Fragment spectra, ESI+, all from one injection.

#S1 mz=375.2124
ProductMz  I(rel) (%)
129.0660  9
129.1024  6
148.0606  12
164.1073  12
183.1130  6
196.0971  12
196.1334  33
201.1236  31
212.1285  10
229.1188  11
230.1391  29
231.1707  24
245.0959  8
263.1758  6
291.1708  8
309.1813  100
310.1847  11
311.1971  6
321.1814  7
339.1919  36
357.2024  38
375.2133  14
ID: Likely formula C17H30N2O7 ([M+H]+, ion C17H31N2O7+). Retention time: 0.7 min.
Peaks:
  129.0660 = C5H9N2O2+
  148.0606 = C5H10NO4+
  164.1073 = C10H14NO+
  183.1130 = C9H15N2O2+
  196.0971 = C10H14NO3+
  196.1334 = C11H18NO2+
  201.1236 = C9H17N2O3+
  212.1285 = C11H18NO3+
  229.1188 = C10H17N2O4+
  230.1391 = C11H20NO4+
  231.1707 = C11H23N2O3+
  263.1758 = C15H23N2O2+
  291.1708 = C16H23N2O3+ (CH8O4 lost)
  309.1813 = C16H25N2O4+ (CH6O3 lost)
  311.1971 = C16H27N2O4+ (CH2O2 + H2O lost)
  321.1814 = C17H25N2O4+ (3 H2O lost)
  339.1919 = C17H27N2O5+ (2 H2O lost)
  357.2024 = C17H29N2O6+ (H2O lost)
  375.2133 = C17H31N2O7+ (precursor)

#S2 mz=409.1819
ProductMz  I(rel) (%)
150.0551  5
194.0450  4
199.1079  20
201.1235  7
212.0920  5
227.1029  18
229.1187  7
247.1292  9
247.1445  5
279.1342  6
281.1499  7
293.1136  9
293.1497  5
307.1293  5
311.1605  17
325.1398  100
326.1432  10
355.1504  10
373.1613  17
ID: Likely formula C16H28N2O10 ([M+H]+, ion C16H29N2O10+). Retention time: 0.9 min.
Peaks:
  150.0551 = C8H8NO2+
  194.0450 = C9H8NO4+
  199.1079 = C9H15N2O3+
  201.1235 = C9H17N2O3+
  212.0920 = C10H14NO4+
  227.1029 = C10H15N2O4+
  229.1187 = C10H17N2O4+
  247.1292 = C10H19N2O5+
  247.1445 = C14H19N2O2+
  279.1342 = C14H19N2O4+
  281.1499 = C14H21N2O4+
  293.1136 = C14H17N2O5+
  293.1497 = C15H21N2O4+
  307.1293 = C15H19N2O5+
  311.1605 = C15H23N2O5+ (CH6O5 lost)
  325.1398 = C15H21N2O6+ (CH8O4 lost)
  355.1504 = C16H23N2O7+ (3 H2O lost)
  373.1613 = C16H25N2O8+ (2 H2O lost)

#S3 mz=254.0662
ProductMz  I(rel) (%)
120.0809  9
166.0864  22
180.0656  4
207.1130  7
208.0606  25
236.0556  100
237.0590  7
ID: Likely formula C11H11NO6 ([M+H]+, ion C11H12NO6+). Retention time: 1.1 min.
Peaks:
  166.0864 = C9H12NO2+ (C2O4 lost)
  180.0656 = C9H10NO3+ (C2H2O3 lost)
  208.0606 = C10H10NO4+ (CH2O2 lost)
  236.0556 = C11H10NO5+ (H2O lost)

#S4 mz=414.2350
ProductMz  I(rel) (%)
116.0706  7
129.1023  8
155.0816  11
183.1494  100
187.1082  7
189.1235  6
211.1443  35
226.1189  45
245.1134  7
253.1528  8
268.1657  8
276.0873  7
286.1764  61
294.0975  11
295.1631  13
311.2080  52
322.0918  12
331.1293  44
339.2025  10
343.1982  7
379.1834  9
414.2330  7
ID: Likely formula C18H31N5O6 ([M+H]+, ion C18H32N5O6+). Likely class: Polypeptides. Retention time: 1.2 min.
Peaks:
  116.0706 = C5H10NO2+
  155.0816 = C7H11N2O2+
  183.1494 = C10H19N2O+
  187.1082 = C8H15N2O3+
  189.1235 = C8H17N2O3+
  211.1443 = C11H19N2O2+
  226.1189 = C10H16N3O3+
  245.1134 = C10H17N2O5+
  268.1657 = C13H22N3O3+
  286.1764 = C13H24N3O4+
  295.1631 = C13H21N5O3+•
  311.2080 = C15H27N4O3+
  339.2025 = C16H27N4O4+ (C2H5NO2 lost)
  343.1982 = C15H27N4O5+ (C3H5NO lost)
  414.2330 = C18H32N5O6+ (precursor)

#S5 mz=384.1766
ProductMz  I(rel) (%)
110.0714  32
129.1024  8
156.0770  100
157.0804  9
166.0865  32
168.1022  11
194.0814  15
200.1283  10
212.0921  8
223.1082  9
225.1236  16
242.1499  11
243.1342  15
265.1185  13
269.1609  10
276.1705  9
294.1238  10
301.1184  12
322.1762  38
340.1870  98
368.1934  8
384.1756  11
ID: Composition C17H26N3O7+; not identified further. Likely class: Carboxylic acids and derivatives. Retention time: 1.3 min.
Peaks:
  110.0714 = C5H8N3+
  156.0770 = C6H10N3O2+
  166.0865 = C9H12NO2+
  168.1022 = C9H14NO2+
  194.0814 = C10H12NO3+
  200.1283 = C10H18NO3+
  212.0921 = C10H14NO4+
  223.1082 = C11H15N2O3+
  225.1236 = C11H17N2O3+
  242.1499 = C11H20N3O3+
  243.1342 = C11H19N2O4+
  265.1185 = C13H17N2O4+
  276.1705 = C15H22N3O2+
  294.1238 = C17H16N3O2+ (H10O5 lost)
  301.1184 = C16H17N2O4+ (CH9NO3 lost)
  322.1762 = C16H24N3O4+ (CH2O3 lost)
  340.1870 = C16H26N3O5+ (CO2 lost)
  384.1756 = C17H26N3O7+ (precursor)

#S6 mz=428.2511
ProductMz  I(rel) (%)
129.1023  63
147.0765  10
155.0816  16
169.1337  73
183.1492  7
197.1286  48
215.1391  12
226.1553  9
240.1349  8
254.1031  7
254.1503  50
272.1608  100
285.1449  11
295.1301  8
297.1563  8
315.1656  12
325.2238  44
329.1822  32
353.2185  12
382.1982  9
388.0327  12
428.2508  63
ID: Likely formula C19H33N5O6 ([M+H]+, ion C19H34N5O6+). Likely class: Polypeptides. Retention time: 1.4 min.
Peaks:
  147.0765 = C5H11N2O3+
  155.0816 = C7H11N2O2+
  169.1337 = C9H17N2O+
  183.1492 = C10H19N2O+
  197.1286 = C10H17N2O2+
  215.1391 = C10H19N2O3+
  226.1553 = C11H20N3O2+
  240.1349 = C11H18N3O3+
  254.1031 = C12H16NO5+
  254.1503 = C12H20N3O3+
  272.1608 = C12H22N3O4+
  285.1449 = C13H21N2O5+
  295.1301 = C14H19N2O5+
  297.1563 = C13H21N4O4+
  315.1656 = C13H23N4O5+
  325.2238 = C16H29N4O3+
  329.1822 = C14H25N4O5+ (C5H9NO lost)
  353.2185 = C17H29N4O4+ (C2H5NO2 lost)
  382.1982 = C18H28N3O6+ (CH6N2 lost)
  428.2508 = C19H34N5O6+ (precursor)
Candidates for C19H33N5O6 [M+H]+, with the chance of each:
  CC(C)C(N)C(=O)NCC(=O)N1CCCC1C(=O)NC(C(=O)NCC(=O)O)C(C)C (in silico): 16%
  CC(C)C(N)C(=O)N1CCCC1C(=O)NCC(=O)NC(C(=O)NCC(=O)O)C(C)C: 5%
  none of these: 79%

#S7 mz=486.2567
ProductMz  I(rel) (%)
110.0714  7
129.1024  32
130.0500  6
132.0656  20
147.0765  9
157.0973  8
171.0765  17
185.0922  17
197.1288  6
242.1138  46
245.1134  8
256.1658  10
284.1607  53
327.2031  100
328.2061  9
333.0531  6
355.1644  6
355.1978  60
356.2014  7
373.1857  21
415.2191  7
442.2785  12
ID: Likely formula C21H35N5O8 ([M+H]+, ion C21H36N5O8+). Likely class: Carboxylic acids and derivatives. Retention time: 1.5 min.
Peaks:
  110.0714 = C5H8N3+
  130.0500 = C5H8NO3+
  132.0656 = C5H10NO3+
  147.0765 = C5H11N2O3+
  157.0973 = C7H13N2O2+
  171.0765 = C7H11N2O3+
  185.0922 = C8H13N2O3+
  197.1288 = C10H17N2O2+
  242.1138 = C10H16N3O4+
  245.1134 = C10H17N2O5+
  256.1658 = C12H22N3O3+
  284.1607 = C13H22N3O4+
  327.2031 = C15H27N4O4+
  355.1978 = C16H27N4O5+
  373.1857 = C18H29O8+
  415.2191 = C18H31N4O7+ (C3H5NO lost)

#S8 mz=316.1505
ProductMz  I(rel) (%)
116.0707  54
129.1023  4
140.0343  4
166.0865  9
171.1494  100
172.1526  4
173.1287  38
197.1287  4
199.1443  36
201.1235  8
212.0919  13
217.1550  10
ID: Likely formula C13H21N3O6 ([M+H]+, ion C13H22N3O6+). Retention time: 1.6 min.
Peaks:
  116.0707 = C5H10NO2+
  140.0343 = C6H6NO3+
  166.0865 = C9H12NO2+
  171.1494 = C9H19N2O+
  173.1287 = C8H17N2O2+
  197.1287 = C10H17N2O2+
  199.1443 = C10H19N2O2+
  201.1235 = C9H17N2O3+
  212.0919 = C10H14NO4+
  217.1550 = C10H21N2O3+ (C3HNO3 lost)

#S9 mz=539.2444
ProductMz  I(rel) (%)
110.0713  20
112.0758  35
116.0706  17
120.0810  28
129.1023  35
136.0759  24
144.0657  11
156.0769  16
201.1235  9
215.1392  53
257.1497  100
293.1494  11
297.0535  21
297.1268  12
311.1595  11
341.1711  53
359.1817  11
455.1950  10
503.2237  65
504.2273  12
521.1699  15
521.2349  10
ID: Likely formula C22H38N2O13 ([M+H]+, ion C22H39N2O13+). Retention time: 2.0 min.
Peaks:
  112.0758 = C6H10NO+
  116.0706 = C5H10NO2+
  136.0759 = C8H10NO+
  144.0657 = C6H10NO3+
  201.1235 = C9H17N2O3+
  215.1392 = C10H19N2O3+
  257.1497 = C12H21N2O4+
  293.1494 = C15H21N2O4+
  311.1595 = C15H23N2O5+
  341.1711 = C16H25N2O6+
  359.1817 = C16H27N2O7+
  503.2237 = C22H35N2O11+ (2 H2O lost)
  521.2349 = C22H37N2O12+ (H2O lost)

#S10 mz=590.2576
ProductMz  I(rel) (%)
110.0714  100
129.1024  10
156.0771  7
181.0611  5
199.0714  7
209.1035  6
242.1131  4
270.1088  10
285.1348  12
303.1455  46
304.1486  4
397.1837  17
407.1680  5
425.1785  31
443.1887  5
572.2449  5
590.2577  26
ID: Likely formula C26H35N7O9 ([M+H]+, ion C26H36N7O9+). Likely class: Polypeptides. Retention time: 2.1 min.
Peaks:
  110.0714 = C5H8N3+
  156.0771 = C6H10N3O2+
  181.0611 = C8H9N2O3+
  199.0714 = C8H11N2O4+
  209.1035 = C9H13N4O2+
  242.1131 = C10H16N3O4+
  270.1088 = C11H16N3O5+
  285.1348 = C15H17N4O2+
  303.1455 = C15H19N4O3+
  397.1837 = C16H25N6O6+
  407.1680 = C17H23N6O6+
  425.1785 = C17H25N6O7+
  443.1887 = C17H27N6O8+
  572.2449 = C26H34N7O8+ (H2O lost)
  590.2577 = C26H36N7O9+ (precursor)
Candidates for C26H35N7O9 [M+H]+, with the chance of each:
  CC(NC(=O)C(CO)NC(=O)C(N)CCC(=O)O)C(=O)NC(Cc1cnc[nH]1)C(=O)NC(Cc1ccccc1)C(=O)O (in silico): 21%
  none of these: 79%

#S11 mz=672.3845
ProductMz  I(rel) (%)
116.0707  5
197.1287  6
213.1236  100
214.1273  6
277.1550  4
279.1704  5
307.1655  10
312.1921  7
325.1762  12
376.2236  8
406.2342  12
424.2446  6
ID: No confident match or formula. Retention time: 2.2 min.

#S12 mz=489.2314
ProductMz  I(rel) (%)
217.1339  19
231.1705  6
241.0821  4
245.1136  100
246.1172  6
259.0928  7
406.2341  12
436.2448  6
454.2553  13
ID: Unassigned. Retention time: 2.2 min.

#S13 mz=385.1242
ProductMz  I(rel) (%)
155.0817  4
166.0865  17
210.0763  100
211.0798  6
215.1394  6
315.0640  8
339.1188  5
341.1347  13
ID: Likely formula C16H20N2O9 ([M+H]+, ion C16H21N2O9+). Likely class: Carboxylic acids and derivatives. Retention time: 2.2 min.
Peaks:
  155.0817 = C7H11N2O2+
  166.0865 = C9H12NO2+
  210.0763 = C10H12NO4+
  339.1188 = C15H19N2O7+ (CH2O2 lost)
  341.1347 = C15H21N2O7+ (CO2 lost)

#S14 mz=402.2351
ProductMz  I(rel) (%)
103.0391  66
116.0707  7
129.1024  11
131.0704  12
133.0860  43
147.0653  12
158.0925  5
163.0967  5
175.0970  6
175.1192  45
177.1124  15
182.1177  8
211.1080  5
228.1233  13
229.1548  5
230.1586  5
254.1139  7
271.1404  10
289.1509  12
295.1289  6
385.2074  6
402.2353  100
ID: Likely formula C17H31N5O6 ([M+H]+, ion C17H32N5O6+). Likely class: Carboxylic acids and derivatives. Retention time: 2.3 min.
Peaks:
  103.0391 = C4H7O3+
  116.0707 = C5H10NO2+
  131.0704 = C6H11O3+
  133.0860 = C6H13O3+
  147.0653 = C6H11O4+
  158.0925 = C6H12N3O2+
  163.0967 = C7H15O4+
  175.1192 = C6H15N4O2+
  177.1124 = C8H17O4+
  182.1177 = C10H16NO2+
  211.1080 = C10H15N2O3+
  228.1233 = C11H18NO4+
  229.1548 = C11H21N2O3+
  254.1139 = C11H16N3O4+
  271.1404 = C11H19N4O4+
  289.1509 = C11H21N4O5+
  295.1289 = C14H19N2O5+
  385.2074 = C17H29N4O6+ (NH3 lost)
  402.2353 = C17H32N5O6+ (precursor)

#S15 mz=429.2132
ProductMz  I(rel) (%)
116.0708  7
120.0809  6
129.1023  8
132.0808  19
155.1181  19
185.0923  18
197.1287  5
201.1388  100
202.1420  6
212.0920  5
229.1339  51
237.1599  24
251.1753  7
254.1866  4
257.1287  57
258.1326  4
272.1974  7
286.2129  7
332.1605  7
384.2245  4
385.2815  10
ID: Likely formula C22H28N4O5 ([M+H]+, ion C22H29N4O5+). Likely class: Carboxylic acids and derivatives. Retention time: 2.5 min.
Peaks:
  116.0708 = C5H10NO2+
  132.0808 = C9H10N+
  155.1181 = C8H15N2O+
  185.0923 = C8H13N2O3+
  197.1287 = C10H17N2O2+
  201.1388 = C13H17N2+
  212.0920 = C10H14NO4+
  229.1339 = C14H17N2O+
  237.1599 = C13H21N2O2+
  251.1753 = C14H23N2O2+
  254.1866 = C13H24N3O2+
  257.1287 = C15H17N2O2+
  332.1605 = C17H22N3O4+ (C5H7NO lost)

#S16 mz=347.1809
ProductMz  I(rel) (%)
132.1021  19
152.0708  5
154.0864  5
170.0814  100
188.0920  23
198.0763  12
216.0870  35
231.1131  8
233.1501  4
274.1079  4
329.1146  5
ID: Composition C15H27N2O7+; not identified further. Another ion of the same compound would help confirm this. Retention time: 2.8 min.
Peaks:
  132.1021 = C6H14NO2+
  152.0708 = C8H10NO2+
  154.0864 = C8H12NO2+
  170.0814 = C8H12NO3+
  188.0920 = C8H14NO4+
  198.0763 = C9H12NO4+
  216.0870 = C9H14NO5+
  231.1131 = C13H15N2O2+
  233.1501 = C10H21N2O4+

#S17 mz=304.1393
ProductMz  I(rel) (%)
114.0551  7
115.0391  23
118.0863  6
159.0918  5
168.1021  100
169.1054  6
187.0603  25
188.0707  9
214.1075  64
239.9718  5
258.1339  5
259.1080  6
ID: Likely formula C13H21NO7 ([M+H]+, ion C13H22NO7+). Likely class: Carboxylic acids and derivatives. Retention time: 3.0 min.
Peaks:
  114.0551 = C5H8NO2+
  115.0391 = C5H7O3+
  118.0863 = C5H12NO2+
  168.1021 = C9H14NO2+
  187.0603 = C8H11O5+
  188.0707 = C11H10NO2+
  214.1075 = C10H16NO4+ (C3H6O3 lost)
  258.1339 = C12H20NO5+ (CH2O2 lost)
Candidates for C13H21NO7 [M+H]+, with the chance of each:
  CC(OC(=O)CCCC(=O)NC(C(=O)O)C(C)C)C(=O)O (in silico): 12%
  none of these: 88%

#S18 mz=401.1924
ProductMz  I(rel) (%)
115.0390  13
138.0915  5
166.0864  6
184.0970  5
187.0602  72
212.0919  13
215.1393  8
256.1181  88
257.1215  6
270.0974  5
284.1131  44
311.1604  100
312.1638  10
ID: Likely formula C18H28N2O8 ([M+H]+, ion C18H29N2O8+). Likely class: Carboxylic acids and derivatives. Retention time: 3.1 min.
Peaks:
  115.0390 = C5H7O3+
  138.0915 = C8H12NO+
  166.0864 = C9H12NO2+
  184.0970 = C9H14NO3+
  187.0602 = C8H11O5+
  212.0919 = C10H14NO4+
  215.1393 = C10H19N2O3+
  256.1181 = C12H18NO5+
  270.0974 = C12H16NO6+
  284.1131 = C13H18NO6+
  311.1604 = C15H23N2O5+ (C3H6O3 lost)

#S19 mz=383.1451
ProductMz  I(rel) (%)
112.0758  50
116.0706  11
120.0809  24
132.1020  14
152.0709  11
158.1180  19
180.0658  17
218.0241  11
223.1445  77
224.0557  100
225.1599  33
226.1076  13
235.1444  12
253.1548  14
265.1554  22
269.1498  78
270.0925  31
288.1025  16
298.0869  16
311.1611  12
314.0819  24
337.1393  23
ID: Tentative composition C17H23N2O8+. Retention time: 3.2 min.
Peaks:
  112.0758 = C6H10NO+
  116.0706 = C5H10NO2+
  132.1020 = C6H14NO2+
  152.0709 = C8H10NO2+
  158.1180 = C8H16NO2+
  180.0658 = C9H10NO3+
  223.1445 = C12H19N2O2+
  224.0557 = C10H10NO5+
  226.1076 = C11H16NO4+
  235.1444 = C13H19N2O2+
  253.1548 = C13H21N2O3+
  265.1554 = C14H21N2O3+
  269.1498 = C13H21N2O4+
  311.1611 = C15H23N2O5+ (C2O3 lost)
  337.1393 = C16H21N2O6+ (CH2O2 lost)

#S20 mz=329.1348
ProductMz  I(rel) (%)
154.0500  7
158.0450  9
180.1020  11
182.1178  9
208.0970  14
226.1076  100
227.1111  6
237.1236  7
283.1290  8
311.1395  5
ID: Likely formula C14H20N2O7 ([M+H]+, ion C14H21N2O7+). Likely class: Carboxylic acids and derivatives. Retention time: 3.3 min.
Peaks:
  154.0500 = C7H8NO3+
  158.0450 = C6H8NO4+
  180.1020 = C10H14NO2+
  182.1178 = C10H16NO2+
  208.0970 = C11H14NO3+
  226.1076 = C11H16NO4+
  237.1236 = C12H17N2O3+ (C2H4O4 lost)
  283.1290 = C13H19N2O5+ (CH2O2 lost)

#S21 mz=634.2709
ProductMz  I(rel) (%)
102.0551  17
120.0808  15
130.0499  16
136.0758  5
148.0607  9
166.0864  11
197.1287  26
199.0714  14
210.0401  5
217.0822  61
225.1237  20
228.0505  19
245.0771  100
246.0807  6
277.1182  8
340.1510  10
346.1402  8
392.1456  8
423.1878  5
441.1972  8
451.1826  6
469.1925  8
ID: Likely formula C29H39N5O11 ([M+H]+, ion C29H40N5O11+). Likely class: Polypeptides. Retention time: 3.4 min.
Peaks:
  102.0551 = C4H8NO2+
  130.0499 = C5H8NO3+
  136.0758 = C8H10NO+
  148.0607 = C5H10NO4+
  166.0864 = C9H12NO2+
  197.1287 = C10H17N2O2+
  199.0714 = C8H11N2O4+
  210.0401 = C9H8NO5+
  217.0822 = C8H13N2O5+
  225.1237 = C11H17N2O3+
  228.0505 = C9H10NO6+
  245.0771 = C9H13N2O6+
  277.1182 = C14H17N2O4+
  340.1510 = C15H22N3O6+
  346.1402 = C17H20N3O5+
  392.1456 = C18H22N3O7+
  441.1972 = C19H29N4O8+
  451.1826 = C20H27N4O8+
  469.1925 = C20H29N4O9+

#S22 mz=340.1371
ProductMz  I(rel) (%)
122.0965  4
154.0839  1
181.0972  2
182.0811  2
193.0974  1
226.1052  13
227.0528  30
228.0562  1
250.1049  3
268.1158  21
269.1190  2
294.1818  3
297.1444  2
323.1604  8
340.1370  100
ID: Likely formula C14H23NO7 ([M+Na]+, ion C14H23NNaO7+). Likely class: Carboxylic acids and derivatives. Retention time: 3.5 min.
Peaks:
  122.0965 = C8H12N+
  154.0839 = C6H13NNaO2+
  182.0811 = C9H12NO3+
  226.1052 = C9H17NNaO4+
  227.0528 = C8H12NaO6+
  250.1049 = C11H17NNaO4+ (C3H6O3 lost)
  268.1158 = C11H19NNaO5+ (C3H4O2 lost)
  340.1370 = C14H23NNaO7+ (precursor)

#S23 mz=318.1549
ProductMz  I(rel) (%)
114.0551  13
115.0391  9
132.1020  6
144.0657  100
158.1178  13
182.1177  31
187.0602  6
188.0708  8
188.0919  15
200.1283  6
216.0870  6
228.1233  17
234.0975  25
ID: Likely formula C14H23NO7 ([M+H]+, ion C14H24NO7+). Likely class: Carboxylic acids and derivatives. Retention time: 3.5 min.
Peaks:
  114.0551 = C5H8NO2+
  115.0391 = C5H7O3+
  132.1020 = C6H14NO2+
  144.0657 = C6H10NO3+
  158.1178 = C8H16NO2+
  182.1177 = C10H16NO2+
  187.0602 = C8H11O5+
  188.0708 = C11H10NO2+
  188.0919 = C8H14NO4+
  200.1283 = C10H18NO3+
  216.0870 = C9H14NO5+
  228.1233 = C11H18NO4+ (C3H6O3 lost)
  234.0975 = C9H16NO6+ (C5H8O lost)

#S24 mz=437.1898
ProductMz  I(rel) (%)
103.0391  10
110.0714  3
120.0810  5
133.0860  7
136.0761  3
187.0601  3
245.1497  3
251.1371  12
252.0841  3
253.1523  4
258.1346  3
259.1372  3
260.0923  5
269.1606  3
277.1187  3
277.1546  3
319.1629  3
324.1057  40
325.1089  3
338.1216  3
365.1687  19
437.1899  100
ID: Likely formula C19H30N2O8 ([M+Na]+, ion C19H30N2NaO8+). Retention time: 3.5 min.
Peaks:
  103.0391 = C4H7O3+
  133.0860 = C6H13O3+
  136.0761 = C8H10NO+
  187.0601 = C8H11O5+
  245.1497 = C11H21N2O4+
  251.1371 = C11H20N2NaO3+
  252.0841 = C10H15NNaO5+
  253.1523 = C11H22N2NaO3+
  258.1346 = C12H20NO5+
  269.1606 = C11H25O7+
  277.1187 = C14H17N2O4+
  277.1546 = C15H21N2O3+
  319.1629 = C15H24N2NaO4+
  324.1057 = C13H19NNaO7+
  338.1216 = C14H21NNaO7+ (C5H9NO lost)
  365.1687 = C16H26N2NaO6+ (C3H4O2 lost)
  437.1899 = C19H30N2NaO8+ (precursor)

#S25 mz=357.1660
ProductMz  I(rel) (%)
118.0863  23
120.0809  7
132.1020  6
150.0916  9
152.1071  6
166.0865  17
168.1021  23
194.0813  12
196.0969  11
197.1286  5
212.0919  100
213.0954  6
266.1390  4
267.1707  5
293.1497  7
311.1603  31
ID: Likely formula C16H24N2O7 ([M+H]+, ion C16H25N2O7+). Likely class: Carboxylic acids and derivatives. Retention time: 3.6 min.
Peaks:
  118.0863 = C5H12NO2+
  132.1020 = C6H14NO2+
  150.0916 = C9H12NO+
  152.1071 = C9H14NO+
  166.0865 = C9H12NO2+
  168.1021 = C9H14NO2+
  194.0813 = C10H12NO3+
  196.0969 = C10H14NO3+
  197.1286 = C10H17N2O2+
  212.0919 = C10H14NO4+
  266.1390 = C14H20NO4+ (C2H5NO3 lost)
  267.1707 = C14H23N2O3+ (C2H2O4 lost)
  293.1497 = C15H21N2O4+ (CH2O2 + H2O lost)
  311.1603 = C15H23N2O5+ (CH2O2 lost)

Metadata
Species: Streptomyces sp. BK438
Acquired on: Q Exactive
Sample metadata: material: culture supernatant; method: C18 reverse phase, positive mode, Q Exactive; medium: R2A; strain: Streptomyces sp. BK438; extract: methanol-water (1:1)
Title: Populus trees 153 microbial isolates
